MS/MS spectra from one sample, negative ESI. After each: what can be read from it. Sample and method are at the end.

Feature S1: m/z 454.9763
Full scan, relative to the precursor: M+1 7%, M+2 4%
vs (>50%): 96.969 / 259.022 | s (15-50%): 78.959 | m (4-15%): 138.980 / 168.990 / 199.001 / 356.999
Unknown. tR 0.9 min. Energy setting: 35.

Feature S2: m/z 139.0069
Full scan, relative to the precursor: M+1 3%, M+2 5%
vs (>50%): 79.957 | s (15-50%): 80.974 / 139.007 [C3H7O4S- (precursor)] | m (4-15%): 78.959 / 80.965 [HO3S- (loss of C3H6O)]
Likely formula C3H8O4S ([M-H]-, ion C3H7O4S-). Class: Organic sulfonic acids and derivatives. Confidence 0.97. tR 1.2 min. Energy setting: 35.
Chance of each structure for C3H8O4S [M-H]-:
3-hydroxypropane-1-sulfonic acid, O=S(=O)(O)CCCO, p=0.37
2-hydroxypropane-1-sulfonic acid, CC(O)CS(=O)(=O)O, p=0.12
CC(O)CO[SH](=O)=O, p=0.06
something else, p=0.45

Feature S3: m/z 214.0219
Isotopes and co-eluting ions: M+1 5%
vs (>50%): 61.988 | s (15-50%): 151.026 | m (4-15%): 78.959 / 108.020 [C4H2N3O-] | w (<4%): 140.011
Ion formula probably C5H4N5O5-. Confidence 0.78. tR 2.2 min. Energy setting: 35.

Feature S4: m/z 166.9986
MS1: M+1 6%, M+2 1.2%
vs (>50%): 95.014 [C5H3O2- (loss of C2O3)] | s (15-50%): 123.008 / 124.015 | m (4-15%): 68.998 [C3HO2- (loss of C4H2O3)] / 69.009 / 96.020 / 166.998 [C7H3O5- (precursor)] | w (<4%): 97.004
Likely formula C7H4O5 ([M-H]-, ion C7H3O5-). Confidence 0.97. tR 1.2 min. Energy setting: 35.
Chance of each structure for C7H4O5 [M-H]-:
O=C(O)C1=CC(=O)C(O)=CC1=O (in silico), p=0.09
2-oxo-3-(5-oxofuran-2-ylidene)propanoic acid, O=C1C=CC(=CC(=O)C(=O)O)O1, p=0.08
6-formyl-4-oxopyran-2-carboxylic acid, O=Cc1cc(=O)cc(C(=O)O)o1, p=0.06
3-(2,5-dioxofuran-3-yl)prop-2-enoic acid, O=C(O)C=CC1=CC(=O)OC1=O, p=0.06
something else, p=0.71

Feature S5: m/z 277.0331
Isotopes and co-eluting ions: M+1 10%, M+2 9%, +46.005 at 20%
vs (>50%): 96.969 [H2O4P-] | s (15-50%): 78.959 [O3P-] | w (<4%): 80.974 / 176.936
Likely formula C6H15O10P ([M-H]-, ion C6H14O10P-). Class: Organic phosphoric acids and derivatives. Confidence 0.98. tR 0.8 min. Energy setting: 35.
Chance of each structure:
O=P(O)(O)OC(O)C(O)C(O)C(O)C(O)CO as [M-H]-, p=0.29
Xylitol 5-phosphate, O=P(O)(O)OCC(O)C(O)C(O)CO as [M+HCOO]-, p=0.16
O=P(O)(O)OCC(O)C(O)C(O)C(O)C(O)O as [M-H]- (in silico), p=0.03
something else, p=0.52

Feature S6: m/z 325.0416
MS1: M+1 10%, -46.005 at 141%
vs (>50%): 151.026 [C5H3N4O2-] | s (15-50%): 80.974 | m (4-15%): 80.916 / 108.020 [C4H2N3O-] | w (<4%): 78.959 / 101.941 / 175.013
Ion formula C10H6N8NaO4-; adduct and structure open. Another ion of the same compound would help confirm this. Confidence 0.93. tR 2.3 min. Energy setting: 35.

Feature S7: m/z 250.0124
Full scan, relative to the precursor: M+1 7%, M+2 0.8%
vs (>50%): 78.959 [O3P-] / 96.969 [H2O4P-] / 108.045 [C6H6NO-] / 152.035 [C7H6NO3- (loss of H3PO4)] | m (4-15%): 125.873 | w (<4%): 107.037
C7H9NO7P- fits the precursor and fragments; [M-H]- of C7H10NO7P. Structure not assigned. tR 1.2 min. Energy setting: 35.

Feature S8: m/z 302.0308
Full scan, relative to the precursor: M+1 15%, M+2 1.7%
vs (>50%): 214.051 [C12H8NO3- (loss of C2O4)] | s (15-50%): 118.030 [C7H4NO-] / 186.056 [C11H8NO2-] / 196.040 / 240.030 / 258.041 [C13H8NO5- (loss of CO2)] | m (4-15%): 78.959 / 93.034 / 96.969 / 108.021 / 131.037 / 158.061 / 168.045 [C11H6NO-] / 170.061 [C11H8NO-] / 184.040 [C11H6NO2-] / 185.048 / 197.048 / 202.051 [C11H8NO3- (loss of C3O4)] / 212.035 / 213.043 [C12H7NO3-•] / 284.020 / 302.031 [C14H8NO7- (precursor)] | w (<4%): 69.034 / 120.009 / 132.045 / 157.053 / 172.040 / 187.040
Likely formula C14H9NO7 ([M-H]-, ion C14H8NO7-). Confidence 0.99. tR 1.2 min. Energy setting: 35.

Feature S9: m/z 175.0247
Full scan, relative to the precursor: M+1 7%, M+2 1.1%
vs (>50%): 69.034 [C4H5O-] / 87.045 [C4H7O2- (loss of C2O4)] / 157.014 [C6H5O5- (loss of H2O)] | s (15-50%): 113.024 [C5H5O3- (loss of CH2O3)] | m (4-15%): 71.014 [C3H3O2-] / 118.966 / 131.035 [C5H7O4- (loss of CO2)] / 146.961 / 175.024 [C6H7O6- (precursor)] | w (<4%): 85.029 [C4H5O2- (loss of C2H2O4)]
C6H8O6, seen as [M-H]-. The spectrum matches Tricarballylic acid, O=C(O)C(CC(=O)O)CC(=O)O (MSI level 2). Belongs to Organic acids and derivatives / Carboxylic acids and derivatives. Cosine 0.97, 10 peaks. tR 2.4 min. Energy setting: 35.

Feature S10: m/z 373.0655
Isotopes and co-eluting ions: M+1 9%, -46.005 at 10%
vs (>50%): 128.035 [C5H6NO3-] / 146.046 [C5H8NO4-] / 275.088 [C10H15N2O7- (loss of H3PO4)] | s (15-50%): 96.960 / 102.056 [C4H8NO2-] | m (4-15%): 96.969 [H2O4P-] / 195.078 [C9H11N2O3-] / 239.067 / 257.078 | w (<4%): 78.959 / 80.975 / 84.045 / 127.051 / 224.792 / 312.993 / 324.052 / 325.274
Precursor ion composition C10H18N2O11P-; no structure assigned. tR 1.1 min. Energy setting: 35.

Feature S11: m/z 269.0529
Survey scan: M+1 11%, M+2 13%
vs (>50%): 73.029 [C3H5O2-] / 117.019 [C4H5O4-] / 151.026 [C5H3N4O2-] | s (15-50%): 108.020 [C4H2N3O-] / 116.928 | m (4-15%): 99.009 [C4H3O3-] | w (<4%): 99.925
Level 4: C9H10N4O6 | [M-H]-. tR 2.2 min. Energy setting: 35.

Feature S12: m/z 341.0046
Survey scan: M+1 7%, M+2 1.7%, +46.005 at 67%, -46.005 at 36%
vs (>50%): 96.969 [H2O4P-] | s (15-50%): 78.959 [O3P-] / 259.022 [C6H12O9P- (loss of H3O3P)] | m (4-15%): 138.980 [C2H4O5P-] | w (<4%): 199.001
Ion formula C6H15O12P2-; adduct and structure open. Confidence 0.97. tR 1.0 min. Energy setting: 35.

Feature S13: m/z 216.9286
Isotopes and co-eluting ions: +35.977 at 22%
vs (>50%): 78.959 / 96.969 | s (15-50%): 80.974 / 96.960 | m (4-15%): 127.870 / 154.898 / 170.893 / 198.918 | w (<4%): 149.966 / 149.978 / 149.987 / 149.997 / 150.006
Unknown. tR 1.4 min. Energy setting: 35.

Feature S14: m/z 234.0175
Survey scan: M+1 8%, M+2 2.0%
vs (>50%): 80.974 [H2O3P-] / 108.045 [C6H6NO-] / 152.035 [C7H6NO3- (loss of H3O3P)] | m (4-15%): 78.959 [O3P-] | w (<4%): 107.037 / 152.002
Ion formula probably C7H9NO6P-. Confidence 0.67. tR 1.2 min. Energy setting: 35.

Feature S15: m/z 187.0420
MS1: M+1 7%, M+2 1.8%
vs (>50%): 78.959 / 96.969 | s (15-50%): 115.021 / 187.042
Unknown. tR 1.3 min. Energy setting: 35.

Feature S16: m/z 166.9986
vs (>50%): 95.014 [C5H3O2- (loss of C2O3)] / 124.015 | s (15-50%): 96.020 / 123.008 | m (4-15%): 68.998 [C3HO2- (loss of C4H2O3)] / 69.009 / 97.004 / 166.998 [C7H3O5- (precursor)] | w (<4%): 138.929
Likely formula C7H4O5 ([M-H]-, ion C7H3O5-). Confidence 0.97. tR 1.7 min. Energy setting: 35.
Chance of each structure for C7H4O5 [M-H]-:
O=C(O)C1=CC(=O)C(O)=CC1=O (in silico), p=0.09
2-oxo-3-(5-oxofuran-2-ylidene)propanoic acid, O=C1C=CC(=CC(=O)C(=O)O)O1, p=0.08
6-formyl-4-oxopyran-2-carboxylic acid, O=Cc1cc(=O)cc(C(=O)O)o1, p=0.06
3-(2,5-dioxofuran-3-yl)prop-2-enoic acid, O=C(O)C=CC1=CC(=O)OC1=O, p=0.06
something else, p=0.71

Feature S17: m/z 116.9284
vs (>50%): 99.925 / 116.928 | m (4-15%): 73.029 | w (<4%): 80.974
Not annotated. tR 2.0 min. Energy setting: 35.

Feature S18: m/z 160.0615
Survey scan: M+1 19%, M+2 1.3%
vs (>50%): 74.024 [C2H4NO2- (loss of C4H6O2)] | s (15-50%): 98.024 [C4H4NO2- (loss of C2H6O2)] | m (4-15%): 61.988 / 72.045 [C3H6NO- (loss of C3H4O3)] / 98.061 [C5H8NO- (loss of CH2O3)] / 116.035 [C4H6NO3- (loss of C2H4O)] / 116.928 | w (<4%): 57.062 / 70.029 / 77.995 / 109.125
Likely formula C6H11NO4 ([M-H]-, ion C6H10NO4-). Class: Carboxylic acids and derivatives. Confidence 1.00. tR 2.0 min. Energy setting: 35.
Chance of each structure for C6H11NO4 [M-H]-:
N-acetyl-threonine, CC(=O)NC(C(=O)O)C(C)O, p=0.26
3-hydroxybutyroyl glycine, CC(O)CC(=O)NCC(=O)O, p=0.05
something else, p=0.69

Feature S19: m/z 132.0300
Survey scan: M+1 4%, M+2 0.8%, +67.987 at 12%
vs (>50%): 88.040 [C3H6NO2- (loss of CO2)] | s (15-50%): 71.014 [C3H3O2- (loss of CH3NO2)] / 115.003 [C4H3O4- (loss of NH3)] / 132.030 [C4H6NO4- (precursor)] | m (4-15%): 114.019 [C4H4NO3- (loss of H2O)] | w (<4%): 72.009
Ion formula C4H6NO4-; adduct and structure open. Class: Carboxylic acids and derivatives. Confidence 1.00. tR 0.7 min. Energy setting: 35.

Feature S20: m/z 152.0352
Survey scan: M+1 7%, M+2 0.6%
vs (>50%): 108.045 [C6H6NO- (loss of CO2)] | s (15-50%): 107.037 [C6H5NO-•] / 152.035 [C7H6NO3- (precursor)] | m (4-15%): 78.035 [C5H4N- (loss of C2H2O3)] | w (<4%): 108.021
Ion formula C7H6NO3-; adduct and structure open. Class: Benzene and substituted derivatives. Confidence 1.00. tR 1.1 min. Energy setting: 35.

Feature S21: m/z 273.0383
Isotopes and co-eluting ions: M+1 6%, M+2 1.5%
vs (>50%): 78.959 [O3P-] / 87.008 [C3H3O3-] / 110.985 [CH4O4P-] | s (15-50%): 57.034 [C3H5O-] / 129.019 [C5H5O4-] / 273.038 [C7H14O9P- (precursor)] | m (4-15%): 59.014 [C2H3O2-] / 71.014 [C3H3O2-] / 85.029 [C4H5O2-] / 96.969 [H2O4P-] / 99.008 [C4H3O3-] / 101.024 [C4H5O3-] / 132.030 / 139.007 / 147.030 [C5H7O5-] / 191.020 / 241.012 [C6H10O8P- (loss of CH4O)] | w (<4%): 67.019 / 75.008 / 80.975 / 83.014 / 89.024 / 96.960 / 111.008 / 113.024 / 115.003 / 141.868
Likely formula C7H15O9P ([M-H]-, ion C7H14O9P-). Confidence 0.97. tR 1.0 min. Energy setting: 35.
Chance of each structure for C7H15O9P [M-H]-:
COP(=O)(O)OC1C(O)C(O)C(O)C(O)C1O, p=0.41
COP(=O)(O)OCC1OC(O)C(O)C(O)C1O, p=0.12
COP(=O)(O)OC1OC(CO)C(O)C(O)C1O, p=0.07
COC1OC(COP(=O)(O)O)C(O)C(O)C1O, p=0.04
something else, p=0.36

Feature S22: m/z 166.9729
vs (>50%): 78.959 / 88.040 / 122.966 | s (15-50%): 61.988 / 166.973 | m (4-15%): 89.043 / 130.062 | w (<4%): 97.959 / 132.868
Not annotated. tR 0.8 min. Energy setting: 35.

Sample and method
Organism or sample type: Homo sapiens
Mass spectrometer: Thermo Fusion Tribrid Orbitrap
Study design: The study examines how faecal microbiota transplantation combined with an anti-inflammatory diet changes the mucosal metabolome in ulcerative colitis. Recto-sigmoidal biopsies were taken from non-IBD controls and from patients before and after 7 weekly FMT-AID sessions.
Sample: clinical group: ulcerative colitis; material: colon biopsy; treatment: after FMT-AID; factor: Post-FMT; sample source: Biopsy
Dataset: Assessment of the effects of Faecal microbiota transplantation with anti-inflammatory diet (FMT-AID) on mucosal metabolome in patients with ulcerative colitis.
